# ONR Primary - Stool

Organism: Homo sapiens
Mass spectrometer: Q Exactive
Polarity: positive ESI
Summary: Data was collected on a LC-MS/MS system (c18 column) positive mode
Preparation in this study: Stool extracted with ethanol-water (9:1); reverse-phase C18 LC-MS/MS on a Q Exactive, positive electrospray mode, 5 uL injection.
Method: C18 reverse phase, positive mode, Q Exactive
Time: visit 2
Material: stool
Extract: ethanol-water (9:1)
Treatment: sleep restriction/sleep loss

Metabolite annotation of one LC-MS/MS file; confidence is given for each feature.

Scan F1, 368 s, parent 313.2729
55.0547 | 7.4% [C4H7+]; 57.0339 | 9.4% [C3H5O+]; 57.0704 | 43.7% [C4H9+]; 67.0546 | 13.1% [C5H7+]; 69.0701 | 13.8% [C5H9+]; 71.0858 | 36.7% [C5H11+]; 81.0700 | 28.8% [C6H9+]; 83.0856 | 15.5% [C6H11+]; 85.1012 | 21.7% [C6H13+]; 93.0699 | 6.5% [C7H9+]; 95.0855 | 28.6% [C7H11+]; 97.1012 | 13.1% [C7H13+]; 107.0855 | 5.4% [C8H11+]; 109.1011 | 20.0% [C8H13+]; 119.0856 | 3.5% [C9H11+]; 123.1169 | 5.6% [C9H15+]; 125.0961 | 9.3%; 313.2735 | 100.0% [precursor]
Annotation: The ion is C19H37O3+. Class: Glycerolipids.

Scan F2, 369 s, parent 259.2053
79.0543 | 25.2% [C6H7+]; 81.0700 | 29.4% [C6H9+]; 93.0699 | 28.0% [C7H9+]; 95.0857 | 31.3% [C7H11+]; 105.0701 | 35.3% [C8H9+]; 121.1014 | 43.0%; 131.0856 | 29.5% [C10H11+]; 139.1117 | 30.9% [C9H15O+]; 145.1006 | 35.4% [C11H13+]; 147.1167 | 24.2% [C11H15+]; 157.1015 | 32.4% [C12H13+]; 159.1169 | 32.5% [C12H15+]; 171.1167 | 26.2% [C13H15+ (loss of C5H12O)]; 173.1324 | 25.7% [C13H17+ (loss of C5H10O)]; 185.1322 | 27.1% [C14H17+ (loss of C4H10O)]; 199.1481 | 30.1% [C15H19+ (loss of C3H8O)]; 203.1275 | 39.0%; 259.2056 | 100.0% [precursor]
Annotation: The ion is C18H27O+.

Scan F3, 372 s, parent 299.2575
57.0704 | 48.8% [C4H9+]; 67.0546 | 39.7% [C5H7+]; 69.0702 | 57.9% [C5H9+]; 71.0859 | 54.9% [C5H11+]; 81.0701 | 93.9% [C6H9+]; 83.0858 | 47.3% [C6H11+]; 93.0699 | 27.4% [C7H9+]; 95.0856 | 100.0% [C7H11+]; 97.1012 | 49.5% [C7H13+]; 109.1013 | 48.4% [C8H13+]; 121.1016 | 30.3%; 133.1012 | 46.1%; 135.1171 | 29.3% [C10H15+]; 147.1167 | 29.6% [C11H15+]; 161.1331 | 27.3% [C12H17+]; 217.1954 | 81.7% [C16H25+ (loss of C2H10O3)]; 235.2055 | 50.0% [C16H27O+ (loss of C2H8O2)]; 299.2596 | 43.6% [precursor]
Annotation: The ion is C18H35O3+.

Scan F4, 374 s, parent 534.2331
81.0700 | 1.1%; 97.1012 | 1.3%; 105.0335 | 13.3% [C7H5O+]; 113.0597 | 4.6% [C6H9O2+]; 125.0961 | 1.5%; 149.0598 | 100.0% [C9H9O2+]; 150.0633 | 4.6%; 193.0860 | 18.1% [C11H13O3+]; 194.0892 | 1.1%; 227.1276 | 1.3%; 307.1162 | 1.7%; 351.1438 | 2.2%
Annotation: Likely formula C27H32O10 ([M+NH4]+, ion C27H36NO10+). Class: Benzene and substituted derivatives.
Possible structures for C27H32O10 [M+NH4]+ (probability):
O=C(CCCC(=O)OCCOCCOC(=O)c1ccccc1)OCCOCCOC(=O)c1ccccc1 (in silico) 17%
CC(CC(=O)OCCOCCOC(=O)c1ccccc1)C(=O)OCCOCCOC(=O)c1ccccc1 (in silico) 3%
not listed 80%

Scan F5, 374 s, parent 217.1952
67.0546 | 9.9% [C5H7+]; 79.0546 | 10.1% [C6H7+]; 81.0700 | 17.1% [C6H9+]; 91.0543 | 15.0% [C7H7+]; 93.0701 | 13.2% [C7H9+]; 95.0856 | 13.4% [C7H11+]; 97.1012 | 12.4% [C7H13+]; 105.0700 | 16.7% [C8H9+]; 107.0855 | 17.2% [C8H11+]; 109.1011 | 11.4% [C8H13+]; 119.0854 | 25.5% [C9H11+ (loss of C7H14)]; 121.1011 | 20.1%; 133.1013 | 28.5%; 135.1170 | 19.0% [C10H15+ (loss of C6H10)]; 147.1167 | 28.8% [C11H15+ (loss of C5H10)]; 161.1326 | 25.4% [C12H17+ (loss of C4H8)]; 175.1480 | 12.0% [C13H19+ (loss of C3H6)]; 217.1951 | 100.0% [precursor]
Annotation: The ion is C16H25+.

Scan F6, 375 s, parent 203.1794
67.0545 | 6.6% [C5H7+]; 79.0544 | 5.9% [C6H7+]; 81.0700 | 11.7% [C6H9+]; 91.0542 | 17.0% [C7H7+]; 93.0700 | 8.4% [C7H9+]; 95.0855 | 19.2% [C7H11+]; 105.0699 | 17.0% [C8H9+ (loss of C7H14)]; 107.0857 | 11.6% [C8H11+ (loss of C7H12)]; 109.1012 | 12.5% [C8H13+ (loss of C7H10)]; 119.0855 | 25.0% [C9H11+ (loss of C6H12)]; 121.1011 | 20.9%; 123.1166 | 4.4% [C9H15+ (loss of C6H8)]; 133.1012 | 36.4%; 135.1172 | 4.1% [C10H15+ (loss of C5H8)]; 147.1168 | 32.3% [C11H15+ (loss of C4H8)]; 161.1326 | 18.7% [C12H17+ (loss of C3H6)]; 175.1481 | 6.5% [C13H19+ (loss of C2H4)]; 203.1795 | 100.0% [precursor]
Annotation: The ion is C15H23+.

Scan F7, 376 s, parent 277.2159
67.0546 | 22.8% [C5H7+]; 79.0545 | 24.3% [C6H7+]; 81.0701 | 29.4% [C6H9+]; 91.0543 | 12.2% [C7H7+]; 93.0699 | 50.2% [C7H9+]; 95.0856 | 28.0% [C7H11+]; 105.0699 | 17.1% [C8H9+]; 107.0856 | 34.5% [C8H11+]; 109.1013 | 16.0% [C8H13+]; 119.0856 | 16.2% [C9H11+]; 121.1012 | 34.7%; 133.1011 | 17.7%; 135.1168 | 28.5% [C10H15+]; 147.1168 | 17.9% [C11H15+]; 149.1324 | 18.4% [C11H17+]; 161.1325 | 14.5% [C12H17+]; 259.2058 | 16.2% [C18H27O+ (loss of H2O)]; 277.2161 | 100.0% [precursor]
Annotation: The ion is C18H29O2+.

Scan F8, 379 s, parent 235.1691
57.0704 | 20.0% [C4H9+]; 81.0701 | 16.7% [C6H9+]; 91.0543 | 8.0% [C7H7+]; 93.0699 | 10.5% [C7H9+]; 95.0855 | 22.7% [C7H11+]; 99.0804 | 6.8% [C6H11O+]; 105.0699 | 6.2% [C8H9+]; 107.0856 | 7.4% [C8H11+]; 109.1014 | 11.4% [C8H13+]; 119.0855 | 9.3% [C9H11+]; 121.1011 | 10.8%; 133.1011 | 10.8%; 135.1170 | 7.5% [C10H15+]; 147.1170 | 12.4% [C11H15+ (loss of C4H8O2)]; 161.1324 | 7.8% [C12H17+ (loss of C3H6O2)]; 179.1069 | 27.2% [C11H15O2+ (loss of C4H8)]; 217.1953 | 21.3%; 235.1694 | 100.0% [precursor]
Annotation: Likely formula C15H22O2 ([M+H]+, ion C15H23O2+).
Possible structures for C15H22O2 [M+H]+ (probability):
3,5-Ditert-butyl-4-hydroxybenzaldehyde, CC(C)(C)c1cc(C=O)cc(C(C)(C)C)c1O 22%
3,5-Di-tert-butylsalicylaldehyde, CC(C)(C)c1cc(C=O)c(O)c(C(C)(C)C)c1 13%
3,5-Di-tert-butylbenzoic acid, CC(C)(C)c1cc(C(=O)O)cc(C(C)(C)C)c1 4%
not listed 61%

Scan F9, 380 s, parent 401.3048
55.0548 | 14.3% [C4H7+]; 69.0704 | 13.1% [C5H9+]; 81.0702 | 28.3% [C6H9+]; 83.0857 | 44.2% [C6H11+]; 93.0698 | 15.2% [C7H9+]; 95.0856 | 21.9% [C7H11+]; 97.1012 | 30.8% [C7H13+]; 107.0855 | 20.6% [C8H11+]; 109.1012 | 15.9% [C8H13+]; 111.0808 | 20.4% [C7H11O+]; 125.0961 | 32.9%; 133.1012 | 15.3%; 135.1169 | 16.1% [C10H15+]; 147.1167 | 14.3% [C11H15+]; 173.1329 | 12.6% [C13H17+]; 175.0966 | 16.5%; 189.1124 | 14.9%; 401.3057 | 100.0% [precursor]
Annotation: Best ion formula, uncertain: C26H41O3+.
Possible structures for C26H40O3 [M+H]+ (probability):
Inecalcitol, CC(CC#CC(C)(C)O)C1CCC2C(=CC=C3CC(O)CC(O)C3)CCCC21C 21%
CCC(=O)CCC(C)C1CCC2C3C(=O)C=C4CC(O)CCC4(C)C3CCC12C (in silico) 5%
CC(=O)C(C)CC(C)C1CCC2C3C(=O)CC4CC(=O)CCC4(C)C3CCC12C 5%
CC=C1C(=O)C2C(CCC3(C)C(C(C)CCC=O)CCC23)C2(C)CCC(O)CC12 4%
not listed 65%

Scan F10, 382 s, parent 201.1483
57.0340 | 23.7% [C3H5O+]; 57.0704 | 100.0% [C4H9+]; 67.0547 | 13.0% [C5H7+]; 81.0703 | 4.1% [C6H9+]; 89.0598 | 14.9%; 95.0856 | 6.7% [C7H11+]; 103.0753 | 3.9%; 109.1013 | 22.9% [C8H13+ (loss of C3H8O3)]; 127.1117 | 30.0% [C8H15O+ (loss of C3H6O2)]; 131.0856 | 9.6% [C10H11+ (loss of CH10O3)]; 145.1009 | 18.1%; 145.1226 | 11.3% [C8H17O2+ (loss of C3H4O)]; 159.0803 | 7.8%; 159.1171 | 19.7%; 173.1327 | 8.7%; 183.1172 | 3.8%; 197.0121 | 8.6%; 201.1482 | 38.6% [precursor]
Annotation: The ion is C11H21O3+.

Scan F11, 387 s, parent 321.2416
67.0546 | 34.2% [C5H7+]; 69.0703 | 24.6% [C5H9+]; 71.0858 | 51.7% [C5H11+]; 81.0701 | 78.0% [C6H9+]; 93.0699 | 32.4% [C7H9+]; 95.0856 | 70.3% [C7H11+]; 99.0803 | 45.5% [C6H11O+]; 105.0699 | 27.2% [C8H9+]; 107.0856 | 37.8% [C8H11+]; 109.1012 | 35.3% [C8H13+]; 121.1014 | 24.6%; 125.0960 | 23.1%; 133.1016 | 30.4%; 145.1009 | 28.6% [C11H13+]; 151.1120 | 41.3% [C10H15O+]; 205.1214 | 21.5% [C13H17O2+]; 275.2009 | 22.2% [C18H27O2+ (loss of C2H6O)]; 321.2413 | 100.0% [precursor]
Annotation: The ion is C20H33O3+.

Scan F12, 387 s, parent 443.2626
55.0547 | 21.0% [C4H7+]; 67.0545 | 16.8% [C5H7+]; 69.0702 | 12.9% [C5H9+]; 81.0701 | 16.4% [C6H9+]; 83.0857 | 25.4% [C6H11+]; 93.0699 | 11.8% [C7H9+]; 95.0855 | 15.4% [C7H11+]; 97.1012 | 85.6% [C7H13+]; 107.0856 | 37.6% [C8H11+]; 109.1015 | 14.9% [C8H13+]; 125.0961 | 100.0%; 135.0804 | 20.1%; 153.0912 | 14.4% [C9H13O2+]; 165.0911 | 34.6% [C10H13O2+]; 189.1121 | 30.7% [C9H17O4+]; 217.1430 | 18.8% [C11H21O4+]; 227.1273 | 16.5% [C12H19O4+]; 443.2663 | 27.5% [precursor]
Annotation: Best ion formula, uncertain: C23H39O8+.

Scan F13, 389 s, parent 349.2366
67.0545 | 13.2% [C5H7+]; 71.0859 | 42.3% [C5H11+]; 81.0702 | 43.0% [C6H9+]; 83.0855 | 11.8% [C6H11+]; 93.0698 | 12.2% [C7H9+]; 95.0855 | 41.0% [C7H11+]; 99.0805 | 12.7% [C6H11O+]; 105.0700 | 23.4% [C8H9+]; 107.0857 | 14.4% [C8H11+]; 119.0855 | 22.2% [C9H11+]; 121.1010 | 12.2%; 123.0803 | 26.7%; 127.1116 | 12.3% [C8H15O+]; 145.1015 | 14.6% [C11H13+]; 149.0963 | 13.2% [C10H13O+]; 161.1321 | 11.7% [C12H17+]; 163.1119 | 14.5% [C11H15O+]; 349.2356 | 100.0% [precursor]
Annotation: The ion is C21H33O4+.

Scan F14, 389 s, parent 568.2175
97.1010 | 1.2%; 105.0335 | 14.4% [C7H5O+]; 125.0964 | 1.1%; 149.0598 | 100.0% [C9H9O2+]; 150.0631 | 3.6%; 193.0859 | 19.4% [C11H13O3+]; 194.0896 | 1.1%
Annotation: Likely formula C30H30O10 ([M+NH4]+, ion C30H34NO10+).
Possible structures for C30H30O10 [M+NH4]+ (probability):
O=C(OCCOCCOC(=O)c1ccccc1C(=O)OCCOCCOC(=O)c1ccccc1)c1ccccc1 (in silico) 19%
not listed 81%

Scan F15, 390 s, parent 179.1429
55.0547 | 11.8% [C4H7+]; 67.0546 | 53.2% [C5H7+]; 79.0544 | 39.8% [C6H7+]; 81.0336 | 12.9% [C5H5O+ (loss of C7H14)]; 81.0701 | 66.7% [C6H9+ (loss of C6H10O)]; 83.0493 | 21.8% [C5H7O+ (loss of C7H12)]; 83.0857 | 14.0% [C6H11+ (loss of C6H8O)]; 91.0543 | 32.1% [C7H7+ (loss of C5H12O)]; 93.0699 | 33.4% [C7H9+ (loss of C5H10O)]; 95.0856 | 59.3% [C7H11+ (loss of C5H8O)]; 97.0648 | 26.1% [C6H9O+ (loss of C6H10)]; 105.0700 | 23.1% [C8H9+ (loss of C4H10O)]; 107.0854 | 12.8% [C8H11+ (loss of C4H8O)]; 109.1011 | 16.0% [C8H13+ (loss of C4H6O)]; 119.0855 | 32.7% [C9H11+ (loss of C3H8O)]; 133.1012 | 27.7%; 161.1325 | 26.4% [C12H17+ (loss of H2O)]; 179.1431 | 100.0% [precursor]
Annotation: The ion is C12H19O+.

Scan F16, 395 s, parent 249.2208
55.0548 | 16.6% [C4H7+]; 67.0546 | 36.6% [C5H7+]; 69.0702 | 36.3% [C5H9+]; 79.0544 | 21.0% [C6H7+]; 81.0336 | 43.7% [C5H5O+]; 81.0701 | 45.2% [C6H9+]; 83.0493 | 15.5% [C5H7O+]; 93.0699 | 28.6% [C7H9+]; 95.0491 | 38.6% [C6H7O+]; 95.0855 | 37.8% [C7H11+]; 105.0699 | 19.9% [C8H9+]; 107.0856 | 22.8% [C8H11+]; 109.0649 | 16.9% [C7H9O+]; 109.1013 | 22.9% [C8H13+]; 121.1012 | 17.5%; 133.1013 | 21.6%; 151.1118 | 50.1% [C10H15O+ (loss of C7H14)]; 249.2214 | 100.0% [precursor]
Annotation: The ion is C17H29O+.

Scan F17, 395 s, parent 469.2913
55.0547 | 5.0% [C4H7+]; 57.0340 | 5.1% [C3H5O+]; 57.0704 | 8.6% [C4H9+]; 67.0546 | 4.1% [C5H7+]; 69.0702 | 9.0% [C5H9+]; 71.0858 | 9.3% [C5H11+]; 81.0700 | 6.1% [C6H9+]; 83.0856 | 13.4% [C6H11+]; 85.1011 | 4.8% [C6H13+]; 95.0855 | 7.5% [C7H11+]; 97.1012 | 12.5% [C7H13+]; 98.9842 | 49.6% [H4O4P+]; 109.1012 | 6.0% [C8H13+]; 111.1166 | 3.7%; 125.0962 | 5.5%; 155.0104 | 100.0% [C3H8O5P+]; 173.0210 | 13.5% [C3H10O6P+]; 229.0471 | 12.2% [C6H14O7P+]
Annotation: [M+H]+ of LPG O-16:1, C22H45O8P.

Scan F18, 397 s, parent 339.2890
55.0548 | 23.6% [C4H7+]; 57.0340 | 12.3% [C3H5O+]; 57.0704 | 16.5% [C4H9+]; 67.0546 | 23.6% [C5H7+]; 69.0702 | 43.5% [C5H9+]; 71.0858 | 11.0% [C5H11+]; 79.0545 | 9.7% [C6H7+]; 81.0701 | 31.3% [C6H9+]; 83.0857 | 36.3% [C6H11+]; 93.0699 | 15.7% [C7H9+]; 95.0856 | 36.1% [C7H11+]; 97.1011 | 23.9% [C7H13+]; 107.0857 | 11.4% [C8H11+]; 109.1012 | 19.7% [C8H13+]; 121.1012 | 17.4%; 123.1168 | 8.8% [C9H15+]; 135.1167 | 14.1% [C10H15+]; 339.2900 | 100.0% [precursor]
Annotation: The ion is C21H39O3+. Possibly formed in the source.

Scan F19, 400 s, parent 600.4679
57.0704 | 47.1% [C4H9+]; 67.0545 | 3.4%; 69.0702 | 3.3% [C5H9+]; 71.0858 | 37.6% [C5H11+]; 73.0651 | 3.7% [C4H9O+]; 83.0857 | 6.4% [C6H11+]; 85.1012 | 20.6% [C6H13+]; 87.0442 | 3.9% [C4H7O2+]; 89.0597 | 100.0% [C4H9O2+]; 95.0856 | 4.1%; 97.1013 | 8.7% [C7H13+]; 99.1169 | 7.1% [C7H15+]; 107.0853 | 3.9%; 111.1164 | 3.0% [C8H15+]; 117.0911 | 7.6% [C6H13O2+]; 125.0964 | 6.3%; 133.0858 | 58.1%; 177.1121 | 16.2% [C8H17O4+]
Annotation: Level 2: Polidocanol | C30H62O10 | [M+NH4]+ | CCCCCCCCCCCCOCCOCCOCCOCCOCCOCCOCCOCCOCCO Chain isomers are possible.

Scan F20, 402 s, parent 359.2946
67.0546 | 23.5% [C5H7+]; 81.0700 | 66.9% [C6H9+]; 83.0856 | 21.1% [C6H11+]; 93.0699 | 42.0% [C7H9+]; 95.0855 | 82.1% [C7H11+]; 97.1012 | 17.8% [C7H13+]; 107.0855 | 56.5% [C8H11+]; 109.1012 | 50.1% [C8H13+]; 121.1011 | 70.0%; 123.1166 | 21.7% [C9H15+]; 133.1013 | 18.7%; 135.1167 | 100.0% [C10H15+]; 147.1167 | 22.6% [C11H15+]; 149.1325 | 80.6% [C11H17+]; 163.1482 | 38.3% [C12H19+]; 177.1639 | 20.3% [C13H21+]; 195.1375 | 26.7% [C12H19O2+]; 359.2946 | 97.0% [precursor]
Annotation: Putatively Lithocholic acid (C24H40O3, [M+H-H2O]+): CC(CCC(=O)O)C1CCC2C3CCC4CC(O)CCC4(C)C3CCC12C

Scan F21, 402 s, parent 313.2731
55.0547 | 11.5% [C4H7+]; 57.0340 | 18.2% [C3H5O+]; 57.0704 | 67.0% [C4H9+]; 67.0546 | 15.9% [C5H7+]; 69.0702 | 24.9% [C5H9+]; 71.0858 | 49.1% [C5H11+]; 81.0700 | 35.0% [C6H9+]; 83.0856 | 18.8% [C6H11+]; 85.1013 | 28.3% [C6H13+]; 89.0599 | 4.7%; 95.0855 | 42.6% [C7H11+]; 97.1012 | 15.7% [C7H13+]; 109.1013 | 28.0% [C8H13+]; 113.0961 | 4.9% [C7H13O+]; 123.1167 | 8.9% [C9H15+]; 253.1950 | 11.3%; 257.2470 | 8.4% [C16H33O2+ (loss of C3H4O)]; 313.2733 | 100.0% [precursor]
Annotation: The ion is C19H37O3+.

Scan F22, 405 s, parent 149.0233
65.0389 | 5.6% [C5H5+ (loss of C3O3)]; 67.0546 | 1.4%; 69.0702 | 1.2%; 79.0544 | 3.9%; 81.0701 | 4.6%; 91.0542 | 2.6%; 93.0335 | 3.0% [C6H5O+ (loss of C2O2)]; 93.0699 | 13.6%; 105.0335 | 19.5% [C7H5O+ (loss of CO2)]; 105.0698 | 3.9%; 107.0854 | 8.8%; 111.0441 | 1.8%; 121.0284 | 24.1% [C7H5O2+ (loss of CO)]; 121.0644 | 1.8%; 121.1011 | 8.8%; 130.0289 | 1.2%; 131.0855 | 2.5%; 149.0233 | 100.0% [precursor]
Annotation: The ion is C8H5O3+.

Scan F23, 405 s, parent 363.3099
57.0704 | 65.9% [C4H9+]; 69.0702 | 4.7% [C5H9+]; 71.0858 | 61.5% [C5H11+]; 81.0701 | 11.0%; 85.0649 | 4.1%; 85.1012 | 43.3% [C6H13+]; 89.0598 | 100.0%; 93.0698 | 8.5%; 95.0856 | 15.9%; 97.1013 | 4.6% [C7H13+]; 107.0856 | 12.6%; 109.1013 | 4.7%; 111.0805 | 4.8%; 119.0855 | 4.3%; 121.1011 | 9.4%; 133.0859 | 35.4%; 135.0803 | 4.4%; 195.1226 | 32.5% [C8H19O5+]
Annotation: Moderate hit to 3,6,9,12-Tetraoxatetracosan-1-ol, CCCCCCCCCCCCOCCOCCOCCOCCO; C20H42O5 as [M+H]+. The formula is firmer than the structure. The spectrum does not place double bonds or branches.

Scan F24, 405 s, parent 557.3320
55.0548 | 20.6% [C4H7+]; 57.0704 | 21.6% [C4H9+]; 67.0546 | 17.5% [C5H7+]; 71.0858 | 17.9% [C5H11+]; 79.0543 | 13.7% [C6H7+]; 81.0700 | 15.6% [C6H9+]; 83.0856 | 22.0% [C6H11+]; 85.1013 | 14.5% [C6H13+]; 89.0597 | 43.8% [C4H9O2+]; 97.1012 | 70.3% [C7H13+]; 107.0856 | 27.1% [C8H11+]; 125.0961 | 100.0%; 133.0860 | 22.6%; 153.0910 | 18.4% [C9H13O2+]; 171.1017 | 11.2% [C9H15O3+]; 189.1122 | 62.9% [C9H17O4+]; 227.1281 | 39.6% [C12H19O4+]; 369.2267 | 18.2% [C20H33O6+]
Annotation: The ion is C29H49O10+.

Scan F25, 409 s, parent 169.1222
55.0548 | 12.0% [C4H7+]; 57.0704 | 16.0% [C4H9+]; 67.0546 | 16.2% [C5H7+]; 68.9975 | 13.6% [C3HO2+]; 69.0702 | 8.3% [C5H9+]; 71.0131 | 73.5% [C3H3O2+ (loss of C7H14)]; 71.0494 | 7.0% [C4H7O+ (loss of C6H10O)]; 81.0337 | 5.8% [C5H5O+ (loss of C5H12O)]; 81.0700 | 28.9% [C6H9+ (loss of C4H8O2)]; 83.0858 | 6.1% [C6H11+ (loss of C4H6O2)]; 93.0699 | 5.7% [C7H9+ (loss of C3H8O2)]; 95.0856 | 9.7% [C7H11+ (loss of C3H6O2)]; 99.0441 | 19.9% [C5H7O2+ (loss of C5H10)]; 113.0597 | 35.8% [C6H9O2+ (loss of C4H8)]; 127.0754 | 9.7% [C7H11O2+ (loss of C3H6)]; 128.9509 | 9.3%; 146.9614 | 7.8%; 169.1224 | 100.0% [precursor]
Annotation: The ion is C10H17O2+.

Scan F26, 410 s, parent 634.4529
57.0703 | 19.0% [C4H9+]; 71.0859 | 27.6% [C5H11+]; 85.1014 | 22.3% [C6H13+]; 87.0442 | 16.6% [C4H7O2+]; 89.0598 | 100.0% [C4H9O2+]; 97.1014 | 7.4%; 107.0856 | 4.8%; 121.0652 | 21.2% [C8H9O+]; 125.0961 | 10.2%; 133.0860 | 54.2%; 147.0806 | 10.5% [C10H11O+]; 149.0964 | 5.1% [C10H13O+]; 161.0963 | 3.8%; 165.0911 | 9.5% [C10H13O2+]; 177.1123 | 13.1% [C8H17O4+]; 189.1126 | 4.9%; 247.2049 | 26.5% [C17H27O+]; 291.2319 | 20.6% [C19H31O2+]
Annotation: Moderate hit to Nonoxynol-9, CCCCCCCCCc1ccc(OCCOCCOCCOCCOCCOCCOCCOCCOCCO)cc1; C33H60O10 as [M+NH4]+. The formula is firmer than the structure.

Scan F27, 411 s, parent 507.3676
55.0548 | 46.3% [C4H7+]; 57.0704 | 62.7% [C4H9+]; 67.0546 | 63.1% [C5H7+]; 71.0859 | 63.3% [C5H11+]; 81.0701 | 95.2% [C6H9+]; 83.0859 | 57.5% [C6H11+]; 89.0599 | 95.8%; 93.0700 | 70.1% [C7H9+]; 95.0856 | 95.1% [C7H11+]; 97.1013 | 69.2% [C7H13+]; 107.0857 | 85.5% [C8H11+]; 109.1012 | 83.9% [C8H13+]; 125.0962 | 100.0%; 127.1114 | 48.1% [C8H15O+]; 133.0860 | 41.9%; 135.1169 | 40.9% [C10H15+]; 163.1122 | 51.7% [C11H15O+]; 227.1277 | 37.2% [C12H19O4+]
Annotation: The ion is C30H51O6+.

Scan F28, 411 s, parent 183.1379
55.0547 | 13.0% [C4H7+]; 57.0704 | 17.1% [C4H9+]; 67.0546 | 10.3% [C5H7+]; 68.9974 | 11.9% [C3HO2+]; 69.0702 | 10.1% [C5H9+]; 71.0131 | 68.4% [C3H3O2+]; 71.0495 | 5.7% [C4H7O+]; 71.0858 | 4.5% [C5H11+]; 81.0337 | 5.0% [C5H5O+]; 81.0701 | 18.4% [C6H9+]; 93.0699 | 5.1% [C7H9+ (loss of C4H10O2)]; 95.0855 | 13.9% [C7H11+ (loss of C4H8O2)]; 97.0648 | 4.9% [C6H9O+ (loss of C5H10O)]; 97.1012 | 4.1% [C7H13+ (loss of C4H6O2)]; 99.0441 | 16.4% [C5H7O2+ (loss of C6H12)]; 113.0597 | 25.8% [C6H9O2+ (loss of C5H10)]; 127.0754 | 12.6% [C7H11O2+ (loss of C4H8)]; 183.1380 | 100.0% [precursor]
Annotation: The ion is C11H19O2+.

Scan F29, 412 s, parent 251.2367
55.0547 | 14.1% [C4H7+]; 57.0340 | 30.8% [C3H5O+]; 57.0704 | 32.1% [C4H9+]; 67.0546 | 41.6% [C5H7+]; 69.0702 | 31.5% [C5H9+]; 71.0859 | 31.2% [C5H11+]; 81.0701 | 69.0% [C6H9+]; 83.0857 | 19.8% [C6H11+]; 93.0700 | 13.7% [C7H9+]; 95.0856 | 100.0% [C7H11+]; 97.1012 | 14.3% [C7H13+]; 107.0856 | 10.1% [C8H11+]; 109.1012 | 47.2% [C8H13+]; 121.1012 | 24.9%; 135.1170 | 13.3% [C10H15+]; 141.1274 | 15.3% [C9H17O+]; 169.1588 | 98.0% [C11H21O+ (loss of C6H10)]; 251.2369 | 86.1% [precursor]
Annotation: The ion is C17H31O+.
